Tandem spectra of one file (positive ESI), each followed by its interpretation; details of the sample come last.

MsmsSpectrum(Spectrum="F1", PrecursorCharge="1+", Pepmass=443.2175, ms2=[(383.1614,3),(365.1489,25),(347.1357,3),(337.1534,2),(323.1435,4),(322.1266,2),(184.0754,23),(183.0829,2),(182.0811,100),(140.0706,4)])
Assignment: Ion formula C24H31N2O6+; adduct and structure open. RT 10.7 min.
Assigned peaks: m/z 365.1489 C21H21N2O4+ (loss of C3H10O2); m/z 184.0754 C12H10NO+; m/z 182.0811 C9H12NO3+

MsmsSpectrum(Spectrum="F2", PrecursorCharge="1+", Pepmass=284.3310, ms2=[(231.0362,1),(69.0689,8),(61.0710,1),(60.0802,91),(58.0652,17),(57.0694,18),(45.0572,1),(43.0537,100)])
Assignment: Ion formula C19H42N+; adduct and structure open. RT 10.8 min.
Assigned peaks: m/z 69.0689 C5H9+; m/z 60.0802 C3H10N+; m/z 58.0652 C3H8N+; m/z 57.0694 C4H9+; m/z 43.0537 C3H7+

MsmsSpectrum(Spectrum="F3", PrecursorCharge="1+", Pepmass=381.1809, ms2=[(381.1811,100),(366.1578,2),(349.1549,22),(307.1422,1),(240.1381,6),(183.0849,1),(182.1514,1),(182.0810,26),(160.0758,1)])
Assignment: Ion C22H25N2O4+, likely [M+H]+ of C22H24N2O4; structure open. RT 11.9 min.
Assigned peaks: m/z 381.1811 precursor; m/z 349.1549 C21H21N2O3+ (loss of CH4O); m/z 307.1422 C19H19N2O2+ (loss of C3H6O2); m/z 240.1381 C16H18NO+; m/z 182.0810 C9H12NO3+; m/z 160.0758 C10H10NO+

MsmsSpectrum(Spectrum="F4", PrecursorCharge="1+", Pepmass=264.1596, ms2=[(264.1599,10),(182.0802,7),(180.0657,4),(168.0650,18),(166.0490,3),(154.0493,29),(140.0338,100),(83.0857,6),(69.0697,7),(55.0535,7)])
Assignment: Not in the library, but it fragments like 2-hydroxy-6,6a,8,10-tetramethyl-6,7,8,9,10,10a-hexahydroisochromeno[4,3-c]pyridin-1-one (CC1CC(C)C2c3c(ccn(O)c3=O)OC(C)C2(C)C1) offset by -14.0157 = -CH2. Formula C15H21NO3, [M+H]+. Most simply one CH2 fewer (demethylated form or lower homolog), position undetermined. The formula is firmer than the structure. RT 12.0 min.
Assigned peaks: m/z 264.1599 precursor; m/z 182.0802 C9H12NO3+ (loss of C6H10); m/z 180.0657 C9H10NO3+ (loss of C6H12); m/z 168.0650 C8H10NO3+ (loss of C7H12); m/z 166.0490 C8H8NO3+ (loss of C7H14); m/z 154.0493 C7H8NO3+; m/z 140.0338 C6H6NO3+

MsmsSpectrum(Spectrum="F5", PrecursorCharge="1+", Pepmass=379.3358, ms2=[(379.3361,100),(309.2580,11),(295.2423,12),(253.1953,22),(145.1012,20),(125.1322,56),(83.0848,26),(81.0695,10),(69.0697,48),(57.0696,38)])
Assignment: Ion formula C28H43+; adduct and structure open. RT 12.0 min.
Ranked candidates: Ergosterol, CC(C)C(C)C=CC(C)C1CCC2C3=CC=C4CC(O)CCC4(C)C3CCC21C as [M+H-H2O]+: 0.26; CC(C)C(C)C=CC(C)C1CCC2C3C(O)C=C4CC(O)CCC4(C)C3CCC12C as [M+H-2H2O]+: 0.08; CC1=C(C=CC2=CCCC3(C)C2CCC3C(C)C=CC(C)C(C)C)CC(O)CC1 as [M+H-H2O]+: 0.04; ergosta-7,22-diene-3beta,6beta-diol, CC(C)C(C)C=CC(C)C1CCC2C3=CC(O)C4CC(O)CCC4(C)C3CCC21C as [M+H-2H2O]+: 0.03; other: 0.59
Assigned peaks: m/z 379.3361 precursor; m/z 309.2580 C23H33+ (loss of C5H10); m/z 295.2423 C22H31+ (loss of C6H12); m/z 253.1953 C19H25+; m/z 145.1012 C11H13+; m/z 125.1322 C9H17+; m/z 83.0848 C6H11+; m/z 81.0695 C6H9+; m/z 69.0697 C5H9+; m/z 57.0696 C4H9+

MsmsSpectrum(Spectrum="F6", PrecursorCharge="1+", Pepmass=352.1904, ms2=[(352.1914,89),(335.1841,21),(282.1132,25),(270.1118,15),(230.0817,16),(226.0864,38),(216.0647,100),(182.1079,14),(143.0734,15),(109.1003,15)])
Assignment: Ion formula C22H26NO3+; adduct and structure open. RT 12.6 min.
Assigned peaks: m/z 352.1914 precursor; m/z 270.1118 C16H16NO3+ (loss of C6H10); m/z 226.0864 C14H12NO2+; m/z 216.0647 C12H10NO3+; m/z 182.1079 C14H14+•; m/z 143.0734 C10H9N+•; m/z 109.1003 C8H13+

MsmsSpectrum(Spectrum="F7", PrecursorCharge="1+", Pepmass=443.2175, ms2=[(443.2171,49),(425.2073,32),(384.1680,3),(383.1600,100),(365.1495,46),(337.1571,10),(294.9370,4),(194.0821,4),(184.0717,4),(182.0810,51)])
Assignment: Ion formula C24H31N2O6+; adduct and structure open. RT 12.6 min.
Assigned peaks: m/z 443.2171 precursor; m/z 425.2073 C24H29N2O5+ (loss of H2O); m/z 383.1600 C21H23N2O5+ (loss of C3H8O); m/z 365.1495 C21H21N2O4+ (loss of C3H10O2); m/z 182.0810 C9H12NO3+

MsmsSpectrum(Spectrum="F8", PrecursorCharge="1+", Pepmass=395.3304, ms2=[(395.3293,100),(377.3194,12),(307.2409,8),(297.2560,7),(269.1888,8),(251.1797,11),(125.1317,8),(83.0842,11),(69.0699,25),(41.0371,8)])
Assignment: Ion formula C28H43O+; adduct and structure open. RT 12.7 min.
Ranked candidates: dehydroergosterol, CC(C)C(C)C=CC(C)C1CCC2C3=CC=C4CC(O)CCC4(C)C3=CCC21C as [M+H]+: 0.32; 5,6-Epoxyergosterol, CC(C)C(C)C=CC(C)C1CCC2C3=CC4OC45CC(O)CCC5(C)C3CCC21C as [M+H-H2O]+: 0.14; Ergosta-4,6,8,22E-tetraen-11beta-OL, CC(C)C(C)C=CC(C)C1CCC2C3=C(C(O)CC21C)C1(C)CCCC=C1C=C3 as [M+H]+: 0.07; CC(C)C(C)C=CC(C)C1CC=C2C3=C(CCC21C)C1(C)CCC(O)CC1=CC3 as [M+H]+: 0.03; other: 0.44
Assigned peaks: m/z 395.3293 precursor; m/z 377.3194 C28H41+ (loss of H2O); m/z 307.2409 C23H31+ (loss of C5H12O); m/z 297.2560 C22H33+ (loss of C6H10O); m/z 269.1888 C19H25O+; m/z 251.1797 C19H23+; m/z 125.1317 C9H17+; m/z 69.0699 C5H9+

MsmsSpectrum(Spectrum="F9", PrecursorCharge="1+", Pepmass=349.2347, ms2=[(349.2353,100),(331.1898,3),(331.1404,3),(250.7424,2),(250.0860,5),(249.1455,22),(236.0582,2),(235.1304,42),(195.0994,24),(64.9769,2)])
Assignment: Ion formula C19H34NaO4+; adduct and structure open. Another ion of the same compound would help confirm this. RT 12.9 min.
Assigned peaks: m/z 349.2353 precursor; m/z 249.1455 C13H22NaO3+; m/z 235.1304 C12H20NaO3+; m/z 195.0994 C9H16NaO3+

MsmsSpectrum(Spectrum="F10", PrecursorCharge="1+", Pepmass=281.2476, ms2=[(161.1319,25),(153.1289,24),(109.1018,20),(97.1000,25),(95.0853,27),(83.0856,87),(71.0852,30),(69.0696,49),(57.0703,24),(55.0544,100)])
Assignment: Ion formula C18H33O2+; adduct and structure open. RT 13.0 min.
Assigned peaks: m/z 109.1018 C8H13+; m/z 97.1000 C7H13+; m/z 95.0853 C7H11+; m/z 83.0856 C6H11+; m/z 71.0852 C5H11+; m/z 69.0696 C5H9+; m/z 57.0703 C4H9+; m/z 55.0544 C4H7+

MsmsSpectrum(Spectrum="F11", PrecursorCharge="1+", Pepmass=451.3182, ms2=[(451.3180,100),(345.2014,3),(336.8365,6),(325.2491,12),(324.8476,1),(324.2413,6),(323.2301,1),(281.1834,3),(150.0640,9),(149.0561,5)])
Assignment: Ion formula C28H44NaO3+; adduct and structure open. Another ion of the same compound would help confirm this. RT 13.2 min.
Assigned peaks: m/z 451.3180 precursor; m/z 325.2491 C21H34NaO+; m/z 324.2413 C21H33NaO+•; m/z 149.0561 C7H10NaO2+

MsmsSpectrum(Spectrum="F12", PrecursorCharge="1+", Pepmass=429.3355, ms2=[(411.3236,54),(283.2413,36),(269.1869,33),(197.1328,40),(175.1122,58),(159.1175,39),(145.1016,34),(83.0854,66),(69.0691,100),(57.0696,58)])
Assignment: Ion formula C28H45O3+; adduct and structure open. RT 13.3 min.
Assigned peaks: m/z 411.3236 C28H43O2+ (loss of H2O); m/z 283.2413 C21H31+; m/z 197.1328 C15H17+; m/z 175.1122 C12H15O+; m/z 145.1016 C11H13+; m/z 83.0854 C6H11+; m/z 69.0691 C5H9+; m/z 57.0696 C4H9+

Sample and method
Organism: Aspergillus section Flavi
Mass spectrometer: Agilent Quadrupole Time-of-Flight LC/MS
Material: agar culture plugs
Extract: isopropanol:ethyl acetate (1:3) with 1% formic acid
Time: 7 days
Medium: Czapek yeast agar (CYA)
Dataset: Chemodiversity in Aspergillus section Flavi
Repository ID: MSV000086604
